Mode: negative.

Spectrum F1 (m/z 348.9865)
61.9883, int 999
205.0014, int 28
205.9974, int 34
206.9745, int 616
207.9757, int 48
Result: No annotation. Energy setting: 27.5.

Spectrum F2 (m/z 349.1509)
55.0187, int 19 C3H3O-
57.0344, int 14 C3H5O-
59.0138, int 252 C2H3O2-
71.0139, int 161 C3H3O2-
73.0295, int 49 C3H5O2-
83.0139, int 33 C4H3O2-
85.0295, int 92 C4H5O2-
87.0086, int 16 C3H3O3-
89.0245, int 46 C3H5O3-
95.0141, int 14 C5H3O2-
97.0298, int 6
97.0657, int 6
99.0088, int 12 C4H3O3-
101.0245, int 118 C4H5O3-
111.0818, int 9
113.0245, int 52 C5H5O3-
119.0353, int 15 C4H7O4-
133.0295, int 9
141.0919, int 8
143.1074, int 7
169.0872, int 56 C9H13O3-
187.0977, int 62
297.1005, int 6
331.1404, int 100 C15H23O8- (loss of H2O)
332.1435, int 11
349.1505, int 999 precursor
Result: Level 3: related to the [M-H]- ion of a known compound, CC1=C(COC2OC(CO)C(O)C(O)C2O)C(C(CO)C(=O)O)CC1, with -C (-12.0000 Da). So [M-H]- of C15H26O9. Treat the relationship as a lead only. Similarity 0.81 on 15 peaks. Energy setting: 27.5.

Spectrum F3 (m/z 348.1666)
57.0347, int 29
59.0138, int 999 C2H3O2-
71.0137, int 185 C3H3O2-
73.0296, int 46 C3H5O2-
74.0863, int 24
85.0297, int 112 C4H5O2-
89.0245, int 34
101.0249, int 139 C4H5O3-
113.0249, int 81 C5H5O3-
161.0458, int 73 C6H9O5-
187.1340, int 643 C10H19O3-
249.1920, int 29
268.9157, int 25
307.1768, int 81
335.1509, int 27
Result: Composition C15H26NO8-; not identified further. Energy setting: 27.5.

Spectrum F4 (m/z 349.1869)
55.0188, int 63 C3H3O-
57.0346, int 48 C3H5O-
59.0138, int 999 C2H3O2-
71.0139, int 780 C3H3O2-
72.9932, int 23 C2HO3-
73.0295, int 195 C3H5O2-
83.0139, int 110 C4H3O2-
85.0296, int 284 C4H5O2-
87.0087, int 34 C3H3O3-
89.0245, int 556 C3H5O3-
95.0141, int 57 C5H3O2-
99.0088, int 60 C4H3O3-
101.0245, int 621 C4H5O3-
111.0089, int 39
113.0246, int 330 C5H5O3-
119.0351, int 278 C4H7O4-
125.0250, int 21 C6H5O3-
129.0197, int 20
131.0352, int 30 C5H7O4-
143.0349, int 54 C6H7O4-
159.0305, int 32 C6H7O5-
161.0457, int 185 C6H9O5-
179.0564, int 50 C6H11O6-
187.1349, int 26 C10H19O3-
331.1765, int 80
349.1871, int 214 precursor
Result: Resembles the [M-H]- spectrum of 2-(6-hydroxy-2,6-dimethylocta-2,7-dienoxy)-6-(hydroxymethyl)oxane-3,4,5-triol (C=CC(C)(O)CCC=C(C)COC1OC(CO)C(O)C(O)C1O, m/z 331.1762); the precursor differs by +H2O. Ion formula C16H29O8-. Suggests water added: a hydrated form, or a less dehydrated ion of the same compound. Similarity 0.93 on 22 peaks. Energy setting: 27.5.

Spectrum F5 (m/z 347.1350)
59.0139, int 21 C2H3O2-
123.0818, int 124 C8H11O-
141.0924, int 136
167.0717, int 36 C9H11O3-
185.0820, int 999 C9H13O4-
186.0855, int 49
227.0921, int 26
Result: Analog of [(2S,3R,4S,5S,6R)-3,4,5-trihydroxy-6-(hydroxymethyl)oxan-2-yl] (2E,6E)-8-hydroxy-2,6-dimethylocta-2,6-dienoate (CC(=CCO)CCC=C(C)C(=O)OC1OC(CO)C(O)C(O)C1O); mass difference +1.9793, +O -CH2. Likely C15H24O9, observed as [M-H]-. The link is tentative. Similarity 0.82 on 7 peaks. Energy setting: 27.5.

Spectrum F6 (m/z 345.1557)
55.0189, int 33 C3H3O-
57.0343, int 24
59.0138, int 807 C2H3O2-
71.0139, int 423 C3H3O2-
72.9930, int 21
73.0295, int 127 C3H5O2-
83.0138, int 61 C4H3O2-
85.0296, int 161 C4H5O2-
89.0245, int 303 C3H5O3-
93.0344, int 18
95.0140, int 40 C5H3O2-
99.0088, int 30
101.0245, int 381 C4H5O3-
113.0247, int 160 C5H5O3-
119.0351, int 143 C4H7O4-
121.1027, int 45 C9H13-
145.0146, int 37 C5H5O5-
155.1082, int 35 C9H15O2-
161.0457, int 21
165.0922, int 102 C10H13O2-
183.1031, int 36 C10H15O3-
235.1339, int 22
247.1348, int 48 C15H19O3- (loss of CH6O5)
261.1493, int 47
327.1584, int 17
345.1553, int 999 precursor
Result: Likely formula C16H26O8 ([M-H]-, ion C16H25O8-). Energy setting: 27.5.

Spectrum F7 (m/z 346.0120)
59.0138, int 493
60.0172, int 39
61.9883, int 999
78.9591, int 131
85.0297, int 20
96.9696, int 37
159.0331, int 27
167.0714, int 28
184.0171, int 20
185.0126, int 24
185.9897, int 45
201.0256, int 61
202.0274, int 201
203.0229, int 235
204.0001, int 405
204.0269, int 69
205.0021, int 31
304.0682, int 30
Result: No annotation. Energy setting: 27.5.

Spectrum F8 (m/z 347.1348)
55.0188, int 20
57.0345, int 127 C3H5O-
59.0138, int 91 C2H3O2-
71.0138, int 38
75.0087, int 24
83.0139, int 28
85.0296, int 999 C4H5O2-
111.0088, int 45 C5H3O3-
129.0195, int 83 C5H5O4-
147.0301, int 106 C5H7O5-
155.1077, int 36
191.0199, int 220 C6H7O7-
Result: Composition C15H23O9-; not identified further. Energy setting: 27.5.

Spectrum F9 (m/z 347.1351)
57.0345, int 141 C3H5O-
59.0139, int 359 C2H3O2-
61.9884, int 169
69.0346, int 192 C4H5O-
71.0139, int 233 C3H3O2-
81.0347, int 271 C5H5O-
83.0139, int 78 C4H3O2-
83.0504, int 273 C5H7O-
85.0296, int 187 C4H5O2-
89.0246, int 159 C3H5O3-
95.0507, int 45 C6H7O-
97.0296, int 729 C5H5O2-
98.0330, int 20
99.0453, int 98 C5H7O2-
101.0245, int 105 C4H5O3-
107.0504, int 41 C7H7O-
109.0297, int 84 C6H5O2-
113.0247, int 88 C5H5O3-
119.0351, int 49 C4H7O4-
119.0503, int 31
121.0661, int 300 C8H9O-
123.0454, int 629 C7H7O2-
125.0606, int 26 C7H9O2-
127.0403, int 999 C6H7O3-
128.0438, int 27
134.0474, int 35
139.0766, int 37 C8H11O2-
141.0560, int 188 C7H9O3-
149.0610, int 258 C9H9O2-
161.0457, int 62 C6H9O5-
167.0715, int 683 C9H11O3-
168.0749, int 27
185.0821, int 292 C9H13O4-
203.0238, int 37
203.9997, int 32
205.0010, int 27
Result: Level 3: related to the [M-H]- ion of Shanzhiside, CC1(O)CC(O)C2C(C(=O)O)=COC(OC3OC(CO)C(O)C(O)C3O)C21, with -CO2 (-43.9898 Da). Formula C15H24O9, [M-H]-. The formula is firmer than the structure. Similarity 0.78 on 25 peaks. Energy setting: 27.5.

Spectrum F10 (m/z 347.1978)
61.9884, int 999
85.0042, int 468 C2HN2O2-
175.2099, int 367
225.0435, int 403
Result: Composition C19H27N2O4-; not identified further. Energy setting: 27.5.

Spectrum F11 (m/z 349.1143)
55.0190, int 23
57.0345, int 174 C3H5O-
59.0139, int 711 C2H3O2-
71.0139, int 81 C3H3O2-
72.9932, int 25
73.0295, int 25
83.0141, int 61 C4H3O2-
84.0218, int 20
85.0296, int 999 C4H5O2-
86.0331, int 20
87.0453, int 349 C4H7O2-
101.0245, int 52 C4H5O3-
101.0608, int 21
109.0662, int 28
111.0089, int 135 C5H3O3-
113.0248, int 20
125.0971, int 46 C8H13O-
127.0766, int 32
129.0196, int 223 C5H5O4-
147.0298, int 20
155.0717, int 98 C8H11O3-
161.0454, int 20
173.0094, int 68 C6H5O6-
187.0980, int 111 C9H15O4-
217.0715, int 103 C9H13O6-
261.0627, int 52 C10H13O8- (loss of C4H8O2)
307.1757, int 41
Result: Likely formula C14H22O10 ([M-H]-, ion C14H21O10-). Energy setting: 27.5.

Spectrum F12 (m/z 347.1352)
59.0138, int 326 C2H3O2-
69.0348, int 27 C4H5O-
71.0139, int 198 C3H3O2-
81.0347, int 106 C5H5O-
85.0296, int 36 C4H5O2-
89.0245, int 197 C3H5O3-
95.0503, int 35 C6H7O-
97.0296, int 160 C5H5O2-
97.0659, int 57
99.0453, int 326 C5H7O2-
101.0245, int 84 C4H5O3-
113.0246, int 63 C5H5O3-
119.0350, int 67 C4H7O4-
123.0454, int 501 C7H7O2-
124.0481, int 20
141.0559, int 999 C7H9O3-
142.0591, int 31
149.0609, int 58 C9H9O2-
167.0715, int 215 C9H11O3-
185.0820, int 403 C9H13O4-
347.1352, int 26 precursor
Result: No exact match. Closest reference: Harpagide, CC1(O)CC(O)C2(O)C=COC(OC3OC(CO)C(O)C(O)C3O)C12 ([M-H]- 363.1297), shifted by -15.9949 (-O). Ion C15H23O9-, neutral C15H24O9. The scaffold is a hypothesis. Energy setting: 27.5.

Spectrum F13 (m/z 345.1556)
55.0188, int 57 C3H3O-
57.0343, int 23 C3H5O-
59.0139, int 795 C2H3O2-
70.0901, int 17
71.0139, int 504 C3H3O2-
72.9930, int 16 C2HO3-
73.0296, int 139 C3H5O2-
83.0139, int 85 C4H3O2-
85.0296, int 247 C4H5O2-
89.0245, int 253 C3H5O3-
95.0139, int 31 C5H3O2-
99.0091, int 41 C4H3O3-
101.0246, int 445 C4H5O3-
113.0246, int 232 C5H5O3-
119.0351, int 108 C4H7O4-
121.1024, int 41
159.0302, int 21 C6H7O5-
161.0459, int 75 C6H9O5-
165.0925, int 38
183.1035, int 16 C10H15O3-
301.1650, int 17
345.1557, int 999 precursor
Result: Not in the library, but it fragments like 2-[1-hydroxy-1-(4-methoxyphenyl)propan-2-yl]oxy-6-(hydroxymethyl)oxane-3,4,5-triol (COc1ccc(C(O)C(C)OC2OC(CO)C(O)C(O)C2O)cc1) offset by +2.0157 = +H2. That gives C16H26O8 ([M-H]-). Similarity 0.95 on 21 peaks. Energy setting: 27.5.

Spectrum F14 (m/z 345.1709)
59.0139, int 34
69.0347, int 25
85.0295, int 116 C4H5O2-
93.0347, int 111 C6H5O-
97.0297, int 45 C5H5O2-
97.0659, int 24
149.0612, int 26
159.0452, int 46 C10H7O2-
160.0530, int 53
172.0532, int 257 C11H8O2-•
173.0604, int 49 C11H9O2-
185.0608, int 30
186.0686, int 29
187.0392, int 51
201.0559, int 84 C12H9O3-
202.0638, int 62
233.1185, int 52 C14H17O3-
235.1342, int 43 C14H19O3-
245.1182, int 36
246.1257, int 35
247.1341, int 176 C15H19O3- (loss of C5H6O2)
257.1556, int 44 C17H21O2- (loss of C3H4O3)
259.1342, int 39
261.1497, int 132 C16H21O3- (loss of C4H4O2)
283.1341, int 999 C18H19O3- (loss of C2H6O2)
284.1375, int 123
286.1218, int 52
299.1659, int 29
301.1448, int 589 C18H21O4- (loss of C2H4O)
301.1786, int 30
302.1499, int 61
309.1507, int 68 C20H21O3- (loss of 2 H2O)
327.1604, int 285 C20H23O4- (loss of H2O)
328.1644, int 30
330.1475, int 36
345.1708, int 722 precursor
Result: Composition C20H25O5-; not identified further. Energy setting: 27.5.

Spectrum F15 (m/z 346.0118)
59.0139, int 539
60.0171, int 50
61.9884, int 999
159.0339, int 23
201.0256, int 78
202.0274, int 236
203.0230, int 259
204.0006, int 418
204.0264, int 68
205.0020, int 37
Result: No annotation. Energy setting: 27.5.

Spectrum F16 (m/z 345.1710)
67.0192, int 33
73.0295, int 74 C3H5O2-
85.0294, int 36
85.0659, int 124 C5H9O-
95.0504, int 229 C6H7O-
96.0217, int 43
97.0662, int 167 C6H9O-
111.0816, int 84 C7H11O-
121.0660, int 52 C8H9O-
125.0606, int 74 C7H9O2-
139.0405, int 102 C7H7O3-
139.0766, int 999 C8H11O2-
140.0800, int 59
151.0764, int 60 C9H11O2-
173.0605, int 89 C11H9O2-
185.0609, int 39
186.0684, int 68
193.0861, int 31
201.0923, int 96 C13H13O2-
205.1242, int 38
223.1345, int 95 C13H19O3-
229.0870, int 283 C14H13O3-
230.0946, int 136 C14H14O3-•
231.1017, int 74
271.1354, int 55 C17H19O3- (loss of C3H6O2)
289.1436, int 38
297.1137, int 34
299.1647, int 54
309.2077, int 35
312.1367, int 65
315.1219, int 41
327.1604, int 695 C20H23O4- (loss of H2O)
327.2000, int 36
328.1635, int 72
330.1481, int 33
345.1710, int 794 precursor
Result: Composition C20H25O5-; not identified further. Energy setting: 27.5.

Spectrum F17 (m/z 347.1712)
59.0138, int 999 C2H3O2-
71.0139, int 474 C3H3O2-
73.0294, int 26 C3H5O2-
83.0139, int 26 C4H3O2-
85.0296, int 101 C4H5O2-
89.0245, int 410 C3H5O3-
95.0139, int 34 C5H3O2-
101.0245, int 301 C4H5O3-
113.0245, int 163 C5H5O3-
119.0351, int 226 C4H7O4-
131.0352, int 22 C5H7O4-
143.0351, int 22 C6H7O4-
161.0453, int 21 C6H9O5-
167.1079, int 290 C10H15O2-
185.1179, int 44
347.1714, int 490 precursor
Result: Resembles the [M-H]- spectrum of a known compound (CC1=C(COC2OC(CO)C(O)C(O)C2O)C(C(CO)C(=O)O)CC1, m/z 361.1504); the precursor differs by +H2 -O. Likely C16H28O8, observed as [M-H]-. Most simply a carbonyl reduced to CH2, position undetermined. Energy setting: 27.5.

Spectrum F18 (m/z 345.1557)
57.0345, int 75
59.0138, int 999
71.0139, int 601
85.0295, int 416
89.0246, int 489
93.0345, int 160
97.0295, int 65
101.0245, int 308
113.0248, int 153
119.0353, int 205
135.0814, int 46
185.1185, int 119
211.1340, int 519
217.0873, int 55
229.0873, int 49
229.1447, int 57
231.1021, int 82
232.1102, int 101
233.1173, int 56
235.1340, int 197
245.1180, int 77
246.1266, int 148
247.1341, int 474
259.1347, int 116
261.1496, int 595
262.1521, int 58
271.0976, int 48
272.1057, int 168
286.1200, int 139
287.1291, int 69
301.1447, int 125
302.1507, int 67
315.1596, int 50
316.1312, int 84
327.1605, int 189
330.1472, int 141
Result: Not annotated. Energy setting: 27.5.

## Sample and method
Species named by the depositors: Leonurus japonicus
MS platform: Q Exactive
Project: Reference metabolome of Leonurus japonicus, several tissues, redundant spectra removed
